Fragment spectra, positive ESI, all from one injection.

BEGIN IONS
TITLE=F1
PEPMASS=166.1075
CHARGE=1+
56.050 6 C3H6N+ (C3H10O4 lost)
58.066 6 C3H8N+ (C3H8O4 lost)
74.061 10 C3H8NO+ (C3H8O3 lost)
78.950 4
80.945 3
84.960 3
114.971 11
115.964 3
118.086 88 C5H12NO2+ (CH4O2 lost)
120.081 11
122.081 4 C4H12NO3+ (C2H4O lost)
137.987 9
138.055 3
139.982 6
142.967 17
142.979 6
148.039 4
166.107 100 C6H16NO4+ (precursor)
END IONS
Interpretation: The ion is C6H16NO4+. RT 210 s.
Ranked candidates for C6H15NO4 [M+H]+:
  0.45 2-hydroxy-N,N-bis(2-hydroxyethyl)ethanamine oxide, [O-][N+](CCO)(CCO)CCO
  0.55 other

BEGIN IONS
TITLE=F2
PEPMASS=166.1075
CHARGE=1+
56.050 8 C3H6N+ (C3H10O4 lost)
58.066 5 C3H8N+ (C3H8O4 lost)
74.061 8 C3H8NO+ (C3H8O3 lost)
110.073 2
114.971 9
115.964 2
116.965 2
118.086 79 C5H12NO2+ (CH4O2 lost)
120.081 2
122.081 6 C4H12NO3+ (C2H4O lost)
137.987 8
138.056 3
139.982 4
142.967 14
142.979 6
148.039 4
156.958 4
166.107 100 C6H16NO4+ (precursor)
END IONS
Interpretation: The ion is C6H16NO4+. RT 220 s.
Ranked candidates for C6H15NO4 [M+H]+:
  0.45 2-hydroxy-N,N-bis(2-hydroxyethyl)ethanamine oxide, [O-][N+](CCO)(CCO)CCO
  0.55 other

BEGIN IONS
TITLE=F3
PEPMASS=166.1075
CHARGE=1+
56.050 10 C3H6N+ (C3H10O4 lost)
58.066 6 C3H8N+ (C3H8O4 lost)
74.061 9 C3H8NO+ (C3H8O3 lost)
78.950 3
84.960 2
114.971 11
115.964 4
116.966 2
118.087 82 C5H12NO2+ (CH4O2 lost)
120.080 5
122.081 4 C4H12NO3+ (C2H4O lost)
122.867 2
133.974 2
137.987 9
142.967 18
142.978 4
166.107 100 C6H16NO4+ (precursor)
END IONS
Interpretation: The ion is C6H16NO4+. RT 226 s.
Ranked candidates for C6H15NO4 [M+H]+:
  0.45 2-hydroxy-N,N-bis(2-hydroxyethyl)ethanamine oxide, [O-][N+](CCO)(CCO)CCO
  0.55 other

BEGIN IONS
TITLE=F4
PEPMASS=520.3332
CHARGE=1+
81.889 4
87.044 7 C4H7O2+
89.060 100 C4H9O2+ (*CCOCCO)
94.020 4
133.086 50 C6H13O3+ (*CCOCCOCCO)
177.112 5 C8H17O4+ (*CCOCCOCCOCCO)
185.038 4
303.321 11
410.288 4
489.538 4
END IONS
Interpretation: undecaethylene glycol, OCCOCCOCCOCCOCCOCCOCCOCCOCCOCCOCCO; C22H46O12, [M+NH4]+. No standard was run. Likely class: Organooxygen compounds. RT 227 s.
Ranked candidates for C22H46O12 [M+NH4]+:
  0.94 undecaethylene glycol, OCCOCCOCCOCCOCCOCCOCCOCCOCCOCCOCCO
  0.06 other

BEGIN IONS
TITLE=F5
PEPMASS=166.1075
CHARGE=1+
56.050 7 C3H6N+ (C3H10O4 lost)
58.066 6 C3H8N+ (C3H8O4 lost)
74.061 8 C3H8NO+ (C3H8O3 lost)
78.950 2
84.960 3
114.971 8
115.964 3
118.087 84 C5H12NO2+ (CH4O2 lost)
120.080 2
122.081 5 C4H12NO3+ (C2H4O lost)
132.961 2
137.987 8
139.982 5
142.893 2
142.967 15
142.978 5
148.040 2
166.107 100 C6H16NO4+ (precursor)
END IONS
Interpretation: The ion is C6H16NO4+. RT 231 s.
Ranked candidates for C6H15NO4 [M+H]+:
  0.45 2-hydroxy-N,N-bis(2-hydroxyethyl)ethanamine oxide, [O-][N+](CCO)(CCO)CCO
  0.55 other

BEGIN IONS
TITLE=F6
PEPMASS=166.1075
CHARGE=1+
56.050 8 C3H6N+ (C3H10O4 lost)
58.066 5 C3H8N+ (C3H8O4 lost)
74.061 9 C3H8NO+ (C3H8O3 lost)
84.960 3
114.971 10
115.964 4
116.965 3
118.086 74 C5H12NO2+ (CH4O2 lost)
120.081 6
122.081 6 C4H12NO3+ (C2H4O lost)
132.961 3
137.987 7
139.982 4
142.967 18
142.978 4
152.974 3
166.107 100 C6H16NO4+ (precursor)
END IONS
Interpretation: The ion is C6H16NO4+. RT 236 s.
Ranked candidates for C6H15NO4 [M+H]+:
  0.45 2-hydroxy-N,N-bis(2-hydroxyethyl)ethanamine oxide, [O-][N+](CCO)(CCO)CCO
  0.55 other

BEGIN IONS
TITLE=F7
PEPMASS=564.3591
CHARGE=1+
87.045 10 C4H7O2+
89.060 100 C4H9O2+ (*CCOCCO)
133.086 42 C6H13O3+ (*CCOCCOCCO)
177.112 10 C8H17O4+ (*CCOCCOCCOCCO)
248.996 2
270.289 2
303.326 5
END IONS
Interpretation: dodecaethylene glycol, OCCOCCOCCOCCOCCOCCOCCOCCOCCOCCOCCOCCO; C24H50O13, [M+NH4]+. No standard was run. Likely class: Organooxygen compounds. RT 241 s.
Ranked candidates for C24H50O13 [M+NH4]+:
  0.96 dodecaethylene glycol, OCCOCCOCCOCCOCCOCCOCCOCCOCCOCCOCCOCCO
  0.04 other

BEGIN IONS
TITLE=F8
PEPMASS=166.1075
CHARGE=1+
56.050 10 C3H6N+ (C3H10O4 lost)
58.066 6 C3H8N+ (C3H8O4 lost)
60.045 3
74.061 10 C3H8NO+ (C3H8O3 lost)
78.950 3
84.960 5
114.971 9
115.964 4
118.087 87 C5H12NO2+ (CH4O2 lost)
120.081 3
122.081 5 C4H12NO3+ (C2H4O lost)
137.987 8
139.982 5
141.979 3
142.967 16
142.979 4
152.975 3
166.108 100 C6H16NO4+ (precursor)
END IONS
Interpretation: The ion is C6H16NO4+. RT 242 s.
Ranked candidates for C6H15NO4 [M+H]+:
  0.45 2-hydroxy-N,N-bis(2-hydroxyethyl)ethanamine oxide, [O-][N+](CCO)(CCO)CCO
  0.55 other

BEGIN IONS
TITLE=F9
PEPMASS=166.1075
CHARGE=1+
56.050 7 C3H6N+ (C3H10O4 lost)
58.066 7 C3H8N+ (C3H8O4 lost)
74.061 7 C3H8NO+ (C3H8O3 lost)
83.941 3
84.960 3
114.971 10
115.964 4
118.086 88 C5H12NO2+ (CH4O2 lost)
120.082 4
122.081 4 C4H12NO3+ (C2H4O lost)
137.987 7
138.056 3
139.983 5
141.979 3
142.967 20
142.978 5
148.040 5
166.108 100 C6H16NO4+ (precursor)
END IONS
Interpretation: The ion is C6H16NO4+. RT 247 s.
Ranked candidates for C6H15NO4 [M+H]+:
  0.45 2-hydroxy-N,N-bis(2-hydroxyethyl)ethanamine oxide, [O-][N+](CCO)(CCO)CCO
  0.55 other

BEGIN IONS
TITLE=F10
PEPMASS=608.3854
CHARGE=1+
87.044 10 C4H7O2+
89.060 100 C4H9O2+ (*CCOCCO)
133.086 39 C6H13O3+ (*CCOCCOCCO)
177.112 6 C8H17O4+ (*CCOCCOCCOCCO)
216.044 3
267.130 3
END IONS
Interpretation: HO-PEG13-OH, OCCOCCOCCOCCOCCOCCOCCOCCOCCOCCOCCOCCOCCO; C26H54O14, [M+NH4]+. No standard was run. Likely class: Organooxygen compounds. RT 252 s.
Ranked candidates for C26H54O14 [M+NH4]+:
  0.97 HO-PEG13-OH, OCCOCCOCCOCCOCCOCCOCCOCCOCCOCCOCCOCCOCCO
  0.03 other

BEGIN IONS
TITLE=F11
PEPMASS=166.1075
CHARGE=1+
56.050 7 C3H6N+ (C3H10O4 lost)
58.066 7 C3H8N+ (C3H8O4 lost)
74.061 7 C3H8NO+ (C3H8O3 lost)
78.950 3
84.960 5
114.971 6
118.087 81 C5H12NO2+ (CH4O2 lost)
120.081 4
122.082 5 C4H12NO3+ (C2H4O lost)
137.987 8
139.982 5
142.967 19
142.979 5
148.039 2
166.108 100 C6H16NO4+ (precursor)
END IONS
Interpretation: The ion is C6H16NO4+. RT 253 s.
Ranked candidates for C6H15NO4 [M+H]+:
  0.45 2-hydroxy-N,N-bis(2-hydroxyethyl)ethanamine oxide, [O-][N+](CCO)(CCO)CCO
  0.55 other

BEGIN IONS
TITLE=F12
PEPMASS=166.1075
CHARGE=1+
56.050 9 C3H6N+ (C3H10O4 lost)
58.066 6 C3H8N+ (C3H8O4 lost)
74.061 11 C3H8NO+ (C3H8O3 lost)
84.960 6
86.060 2
100.008 2
114.971 9
115.964 3
118.087 88 C5H12NO2+ (CH4O2 lost)
122.081 6 C4H12NO3+ (C2H4O lost)
132.961 2
137.987 7
139.983 4
141.978 2
142.967 17
142.978 4
148.076 3
166.108 100 C6H16NO4+ (precursor)
END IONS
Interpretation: The ion is C6H16NO4+. RT 259 s.
Ranked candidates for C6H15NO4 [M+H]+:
  0.45 2-hydroxy-N,N-bis(2-hydroxyethyl)ethanamine oxide, [O-][N+](CCO)(CCO)CCO
  0.55 other

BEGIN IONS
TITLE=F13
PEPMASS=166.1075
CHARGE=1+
56.050 9 C3H6N+ (C3H10O4 lost)
58.066 5 C3H8N+ (C3H8O4 lost)
74.061 8 C3H8NO+ (C3H8O3 lost)
78.950 4
84.960 4
114.971 8
115.964 5
116.966 3
118.087 84 C5H12NO2+ (CH4O2 lost)
120.081 4
122.082 4 C4H12NO3+ (C2H4O lost)
132.962 3
137.987 8
139.983 4
142.967 18
142.978 5
148.039 3
166.108 100 C6H16NO4+ (precursor)
END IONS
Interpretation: The ion is C6H16NO4+. RT 265 s.
Ranked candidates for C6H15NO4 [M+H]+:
  0.45 2-hydroxy-N,N-bis(2-hydroxyethyl)ethanamine oxide, [O-][N+](CCO)(CCO)CCO
  0.55 other

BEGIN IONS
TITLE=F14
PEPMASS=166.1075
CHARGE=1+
56.050 8 C3H6N+ (C3H10O4 lost)
58.066 6 C3H8N+ (C3H8O4 lost)
74.061 8 C3H8NO+ (C3H8O3 lost)
83.930 2
84.960 5
86.060 3
114.971 5
115.964 5
118.087 75 C5H12NO2+ (CH4O2 lost)
119.963 2
122.081 4 C4H12NO3+ (C2H4O lost)
137.987 6
139.982 3
142.967 20
142.979 5
148.039 3
152.975 2
166.108 100 C6H16NO4+ (precursor)
END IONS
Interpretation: The ion is C6H16NO4+. RT 271 s.
Ranked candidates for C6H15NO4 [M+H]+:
  0.45 2-hydroxy-N,N-bis(2-hydroxyethyl)ethanamine oxide, [O-][N+](CCO)(CCO)CCO
  0.55 other

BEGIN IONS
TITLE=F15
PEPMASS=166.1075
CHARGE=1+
56.050 9 C3H6N+ (C3H10O4 lost)
58.066 5 C3H8N+ (C3H8O4 lost)
74.061 9 C3H8NO+ (C3H8O3 lost)
78.950 2
83.930 3
84.960 4
114.971 10
115.964 4
116.973 3
118.087 79 C5H12NO2+ (CH4O2 lost)
120.081 4
122.081 3 C4H12NO3+ (C2H4O lost)
137.987 6
139.982 5
142.967 20
142.979 6
148.039 3
166.108 100 C6H16NO4+ (precursor)
END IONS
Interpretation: The ion is C6H16NO4+. RT 276 s.
Ranked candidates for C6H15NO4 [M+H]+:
  0.45 2-hydroxy-N,N-bis(2-hydroxyethyl)ethanamine oxide, [O-][N+](CCO)(CCO)CCO
  0.55 other

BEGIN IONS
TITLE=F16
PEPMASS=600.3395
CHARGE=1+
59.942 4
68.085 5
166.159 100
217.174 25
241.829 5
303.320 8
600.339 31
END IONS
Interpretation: Not annotated. RT 276 s.

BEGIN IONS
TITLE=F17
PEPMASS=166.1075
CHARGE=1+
56.050 8 C3H6N+ (C3H10O4 lost)
58.066 6 C3H8N+ (C3H8O4 lost)
74.061 9 C3H8NO+ (C3H8O3 lost)
84.960 4
85.037 2
114.971 6
115.964 3
116.966 2
118.087 79 C5H12NO2+ (CH4O2 lost)
120.081 2
122.081 4 C4H12NO3+ (C2H4O lost)
133.974 2
137.987 6
139.983 3
142.967 17
142.979 5
148.040 2
166.108 100 C6H16NO4+ (precursor)
END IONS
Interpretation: The ion is C6H16NO4+. RT 281 s.
Ranked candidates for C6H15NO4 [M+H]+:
  0.45 2-hydroxy-N,N-bis(2-hydroxyethyl)ethanamine oxide, [O-][N+](CCO)(CCO)CCO
  0.55 other

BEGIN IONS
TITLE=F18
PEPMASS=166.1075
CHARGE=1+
56.050 10 C3H6N+ (C3H10O4 lost)
58.066 7 C3H8N+ (C3H8O4 lost)
67.055 2
74.061 10 C3H8NO+ (C3H8O3 lost)
84.960 7
114.971 8
115.964 6
118.086 80 C5H12NO2+ (CH4O2 lost)
120.081 3
122.082 7 C4H12NO3+ (C2H4O lost)
132.961 3
137.987 6
139.982 5
142.967 19
142.979 6
148.039 4
156.958 3
166.108 100 C6H16NO4+ (precursor)
END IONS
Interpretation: The ion is C6H16NO4+. RT 287 s.
Ranked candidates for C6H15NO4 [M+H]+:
  0.45 2-hydroxy-N,N-bis(2-hydroxyethyl)ethanamine oxide, [O-][N+](CCO)(CCO)CCO
  0.55 other

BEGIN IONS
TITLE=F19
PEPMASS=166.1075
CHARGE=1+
56.050 11 C3H6N+ (C3H10O4 lost)
58.066 6 C3H8N+ (C3H8O4 lost)
74.061 6 C3H8NO+ (C3H8O3 lost)
83.930 3
84.960 4
86.061 3
114.971 8
115.964 4
118.087 81 C5H12NO2+ (CH4O2 lost)
120.081 3
122.081 4 C4H12NO3+ (C2H4O lost)
130.087 2
137.987 7
139.983 4
142.967 16
142.977 3
148.040 3
166.108 100 C6H16NO4+ (precursor)
END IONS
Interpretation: The ion is C6H16NO4+. RT 292 s.
Ranked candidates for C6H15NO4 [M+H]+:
  0.45 2-hydroxy-N,N-bis(2-hydroxyethyl)ethanamine oxide, [O-][N+](CCO)(CCO)CCO
  0.55 other

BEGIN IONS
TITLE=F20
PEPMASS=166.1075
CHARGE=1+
56.050 6 C3H6N+ (C3H10O4 lost)
58.066 5 C3H8N+ (C3H8O4 lost)
74.061 10 C3H8NO+ (C3H8O3 lost)
84.960 8
114.971 7
115.964 6
116.966 2
118.087 85 C5H12NO2+ (CH4O2 lost)
120.081 3
122.081 5 C4H12NO3+ (C2H4O lost)
133.975 2
137.987 7
139.982 5
141.980 3
142.967 21
142.979 7
156.958 4
166.108 100 C6H16NO4+ (precursor)
END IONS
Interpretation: The ion is C6H16NO4+. RT 299 s.
Ranked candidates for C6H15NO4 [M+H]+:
  0.45 2-hydroxy-N,N-bis(2-hydroxyethyl)ethanamine oxide, [O-][N+](CCO)(CCO)CCO
  0.55 other

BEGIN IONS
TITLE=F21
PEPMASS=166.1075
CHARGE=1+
56.050 8 C3H6N+ (C3H10O4 lost)
58.066 3 C3H8N+ (C3H8O4 lost)
74.061 7 C3H8NO+ (C3H8O3 lost)
84.045 2
84.960 6
114.971 5
115.964 7
116.966 3
118.087 73 C5H12NO2+ (CH4O2 lost)
122.081 5 C4H12NO3+ (C2H4O lost)
137.987 5
138.081 6
139.982 2
142.967 20
142.978 6
148.039 2
156.958 3
166.107 100 C6H16NO4+ (precursor)
END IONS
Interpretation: The ion is C6H16NO4+. RT 304 s.
Ranked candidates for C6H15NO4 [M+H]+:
  0.45 2-hydroxy-N,N-bis(2-hydroxyethyl)ethanamine oxide, [O-][N+](CCO)(CCO)CCO
  0.55 other

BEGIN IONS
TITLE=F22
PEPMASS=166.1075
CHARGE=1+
56.050 7 C3H6N+ (C3H10O4 lost)
58.066 4 C3H8N+ (C3H8O4 lost)
74.061 8 C3H8NO+ (C3H8O3 lost)
84.960 6
114.971 6
115.964 6
118.086 84 C5H12NO2+ (CH4O2 lost)
119.961 2
120.081 3
122.081 5 C4H12NO3+ (C2H4O lost)
133.974 4
137.987 5
138.081 3
139.982 3
142.967 20
142.978 5
148.040 3
166.108 100 C6H16NO4+ (precursor)
END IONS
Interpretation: The ion is C6H16NO4+. RT 310 s.
Ranked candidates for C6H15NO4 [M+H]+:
  0.45 2-hydroxy-N,N-bis(2-hydroxyethyl)ethanamine oxide, [O-][N+](CCO)(CCO)CCO
  0.55 other

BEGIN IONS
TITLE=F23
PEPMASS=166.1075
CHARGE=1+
56.050 8 C3H6N+ (C3H10O4 lost)
58.066 5 C3H8N+ (C3H8O4 lost)
60.045 2
74.061 8 C3H8NO+ (C3H8O3 lost)
84.960 5
114.971 4
115.964 7
116.973 3
118.087 82 C5H12NO2+ (CH4O2 lost)
122.081 5 C4H12NO3+ (C2H4O lost)
132.961 3
133.975 2
137.986 5
139.982 5
142.967 19
142.978 5
152.974 2
166.108 100 C6H16NO4+ (precursor)
END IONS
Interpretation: The ion is C6H16NO4+. RT 315 s.
Ranked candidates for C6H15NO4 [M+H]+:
  0.45 2-hydroxy-N,N-bis(2-hydroxyethyl)ethanamine oxide, [O-][N+](CCO)(CCO)CCO
  0.55 other

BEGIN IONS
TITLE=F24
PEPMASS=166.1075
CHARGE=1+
56.050 7 C3H6N+ (C3H10O4 lost)
58.066 5 C3H8N+ (C3H8O4 lost)
74.061 8 C3H8NO+ (C3H8O3 lost)
83.930 2
84.960 6
114.971 8
115.964 8
118.086 85 C5H12NO2+ (CH4O2 lost)
120.081 3
122.081 4 C4H12NO3+ (C2H4O lost)
133.974 3
137.987 4
138.081 3
141.979 2
142.967 17
142.978 5
156.067 2
166.107 100 C6H16NO4+ (precursor)
END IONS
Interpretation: The ion is C6H16NO4+. RT 321 s.
Ranked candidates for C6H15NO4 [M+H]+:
  0.45 2-hydroxy-N,N-bis(2-hydroxyethyl)ethanamine oxide, [O-][N+](CCO)(CCO)CCO
  0.55 other

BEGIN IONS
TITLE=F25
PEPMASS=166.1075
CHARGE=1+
56.050 8 C3H6N+ (C3H10O4 lost)
58.066 4 C3H8N+ (C3H8O4 lost)
74.061 7 C3H8NO+ (C3H8O3 lost)
76.896 2
84.960 6
114.971 5
115.964 7
118.087 79 C5H12NO2+ (CH4O2 lost)
120.081 4
122.081 3 C4H12NO3+ (C2H4O lost)
133.975 3
137.987 5
138.055 2
142.967 17
142.978 3
166.108 100 C6H16NO4+ (precursor)
END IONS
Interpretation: The ion is C6H16NO4+. RT 326 s.
Ranked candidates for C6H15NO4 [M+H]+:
  0.45 2-hydroxy-N,N-bis(2-hydroxyethyl)ethanamine oxide, [O-][N+](CCO)(CCO)CCO
  0.55 other

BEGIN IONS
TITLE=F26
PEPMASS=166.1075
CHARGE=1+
56.050 9 C3H6N+ (C3H10O4 lost)
58.066 6 C3H8N+ (C3H8O4 lost)
74.061 10 C3H8NO+ (C3H8O3 lost)
84.960 5
102.957 2
114.971 4
115.964 6
118.086 85 C5H12NO2+ (CH4O2 lost)
120.081 4
122.082 3 C4H12NO3+ (C2H4O lost)
137.987 5
139.983 2
142.967 17
142.978 5
148.039 4
156.958 2
166.107 100 C6H16NO4+ (precursor)
END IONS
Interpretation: The ion is C6H16NO4+. RT 332 s.
Ranked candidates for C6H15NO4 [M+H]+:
  0.45 2-hydroxy-N,N-bis(2-hydroxyethyl)ethanamine oxide, [O-][N+](CCO)(CCO)CCO
  0.55 other

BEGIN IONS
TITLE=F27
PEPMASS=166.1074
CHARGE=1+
56.050 6 C3H6N+ (C3H10O4 lost)
58.066 5 C3H8N+ (C3H8O4 lost)
74.061 11 C3H8NO+ (C3H8O3 lost)
84.960 5
86.060 2
114.971 5
115.964 6
118.086 78 C5H12NO2+ (CH4O2 lost)
120.081 3
122.081 4 C4H12NO3+ (C2H4O lost)
137.987 3
139.983 2
142.967 19
142.979 3
148.040 2
148.098 2
156.957 3
166.107 100 C6H16NO4+ (precursor)
END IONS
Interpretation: The ion is C6H16NO4+. RT 337 s.
Ranked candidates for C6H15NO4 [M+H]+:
  0.45 2-hydroxy-N,N-bis(2-hydroxyethyl)ethanamine oxide, [O-][N+](CCO)(CCO)CCO
  0.55 other

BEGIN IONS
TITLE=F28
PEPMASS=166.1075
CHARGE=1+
56.050 10 C3H6N+ (C3H10O4 lost)
58.066 6 C3H8N+ (C3H8O4 lost)
74.061 7 C3H8NO+ (C3H8O3 lost)
84.960 6
114.971 4
115.964 8
118.086 76 C5H12NO2+ (CH4O2 lost)
120.081 4
122.081 5 C4H12NO3+ (C2H4O lost)
133.974 3
137.987 5
139.983 3
142.967 23
142.978 4
161.853 2
166.108 100 C6H16NO4+ (precursor)
END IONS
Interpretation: The ion is C6H16NO4+. RT 342 s.
Ranked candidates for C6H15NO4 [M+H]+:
  0.45 2-hydroxy-N,N-bis(2-hydroxyethyl)ethanamine oxide, [O-][N+](CCO)(CCO)CCO
  0.55 other

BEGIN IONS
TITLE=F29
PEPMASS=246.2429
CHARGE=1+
57.070 7 C4H9+ (C10H23NO2 lost)
70.066 5
78.918 4
88.076 10
106.087 12
220.859 8
246.243 100 C14H32NO2+ (precursor)
END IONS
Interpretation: The ion is C14H32NO2+. RT 346 s.

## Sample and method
Source given for the study: environmental samples
MS platform: Q Exactive HF
Preparation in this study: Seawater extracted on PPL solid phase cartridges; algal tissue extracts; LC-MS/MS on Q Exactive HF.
Setting: kelp forest site 1
Material: algal tissue extract
Dataset: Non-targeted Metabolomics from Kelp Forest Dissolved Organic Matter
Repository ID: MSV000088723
